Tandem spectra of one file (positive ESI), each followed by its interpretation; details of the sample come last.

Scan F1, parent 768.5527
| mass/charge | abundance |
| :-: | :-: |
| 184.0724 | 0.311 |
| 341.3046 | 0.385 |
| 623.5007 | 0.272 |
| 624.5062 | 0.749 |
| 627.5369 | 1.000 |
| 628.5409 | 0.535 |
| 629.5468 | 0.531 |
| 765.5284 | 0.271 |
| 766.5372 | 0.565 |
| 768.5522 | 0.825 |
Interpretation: Composition C43H79NO8P+; not identified further. Likely class: Glycerophospholipids. It comes off at 788 s.
Peaks: 184.0724 = C5H15NO4P+ | 341.3046 = C21H41O3+ | 627.5369 = C41H71O4+ | 628.5409 = C37H75NO4P+ | 629.5468 = C41H73O4+ | 768.5522 = precursor

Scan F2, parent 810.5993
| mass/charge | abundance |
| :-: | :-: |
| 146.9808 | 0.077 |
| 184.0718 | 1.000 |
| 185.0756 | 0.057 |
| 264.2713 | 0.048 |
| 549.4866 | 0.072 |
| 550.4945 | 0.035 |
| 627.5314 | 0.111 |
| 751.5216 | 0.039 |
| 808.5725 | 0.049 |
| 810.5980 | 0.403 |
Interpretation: Composition C44H86NNaO8P+; not identified further. Likely class: Glycerophospholipids. It comes off at 644 s.
Peaks: 146.9808 = C2H5NaO4P+ | 810.5980 = precursor

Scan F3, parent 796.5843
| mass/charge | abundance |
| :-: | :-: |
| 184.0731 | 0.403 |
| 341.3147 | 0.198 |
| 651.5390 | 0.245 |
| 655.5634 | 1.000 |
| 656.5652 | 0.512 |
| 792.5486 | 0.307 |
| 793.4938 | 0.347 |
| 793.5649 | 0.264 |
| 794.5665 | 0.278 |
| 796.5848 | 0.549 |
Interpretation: Composition C45H83NO8P+; not identified further. Likely class: Glycerophospholipids. It comes off at 781 s.
Peaks: 184.0731 = C5H15NO4P+ | 655.5634 = C43H75O4+ | 796.5848 = precursor

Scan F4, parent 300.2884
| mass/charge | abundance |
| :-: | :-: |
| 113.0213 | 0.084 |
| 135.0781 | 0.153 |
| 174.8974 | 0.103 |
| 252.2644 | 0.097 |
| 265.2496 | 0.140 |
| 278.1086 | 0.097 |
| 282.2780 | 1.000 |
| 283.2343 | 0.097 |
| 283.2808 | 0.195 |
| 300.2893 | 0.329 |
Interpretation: Composition C18H38NO2+; not identified further. It comes off at 473 s.
Peaks: 265.2496 = C18H33O+ (loss of H2O + NH3) | 282.2780 = C18H36NO+ (loss of H2O) | 300.2893 = precursor

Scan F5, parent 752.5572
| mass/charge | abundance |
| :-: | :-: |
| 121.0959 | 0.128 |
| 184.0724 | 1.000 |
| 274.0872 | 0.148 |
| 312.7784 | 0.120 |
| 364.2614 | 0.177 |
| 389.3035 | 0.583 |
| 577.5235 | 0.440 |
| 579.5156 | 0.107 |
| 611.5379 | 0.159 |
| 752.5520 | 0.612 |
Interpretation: Tentative composition C43H79NO7P+. Likely class: Glycerophospholipids. It comes off at 613 s.
Peaks: 184.0724 = C5H15NO4P+ | 389.3035 = C25H41O3+ | 577.5235 = C40H67NO+• | 579.5156 = C40H67O2+ | 611.5379 = C41H71O3+ | 752.5520 = precursor

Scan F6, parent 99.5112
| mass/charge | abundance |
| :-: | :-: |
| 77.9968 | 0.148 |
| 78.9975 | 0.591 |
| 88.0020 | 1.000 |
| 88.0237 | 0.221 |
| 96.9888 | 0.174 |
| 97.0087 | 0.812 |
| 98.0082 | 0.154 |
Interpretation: Unknown. It comes off at 629 s.

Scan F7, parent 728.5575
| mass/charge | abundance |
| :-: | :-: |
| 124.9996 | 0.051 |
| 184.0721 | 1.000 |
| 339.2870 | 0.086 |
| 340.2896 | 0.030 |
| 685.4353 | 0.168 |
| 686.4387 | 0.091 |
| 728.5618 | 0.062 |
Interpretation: Composition C41H79NO7P+; not identified further. It comes off at 736 s.
Peaks: 124.9996 = C2H6O4P+ | 184.0721 = C5H15NO4P+ | 339.2870 = C21H39O3+ | 728.5618 = precursor

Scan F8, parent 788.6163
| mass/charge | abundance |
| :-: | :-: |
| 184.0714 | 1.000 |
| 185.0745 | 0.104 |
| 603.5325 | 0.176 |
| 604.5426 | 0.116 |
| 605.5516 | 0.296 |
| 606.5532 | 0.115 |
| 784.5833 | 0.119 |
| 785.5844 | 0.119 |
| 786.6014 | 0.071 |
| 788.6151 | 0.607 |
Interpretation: C44H87NO8P+; most likely C44H86NO8P as [M+H]+. No structure assigned. Likely class: Glycerophospholipids. It comes off at 600 s.
Peaks: 184.0714 = C5H15NO4P+ | 603.5325 = C39H71O4+ | 788.6151 = precursor

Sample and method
Source: Mus musculus
MS platform: maXis
Sample: health: autism spectrum disorder model
Data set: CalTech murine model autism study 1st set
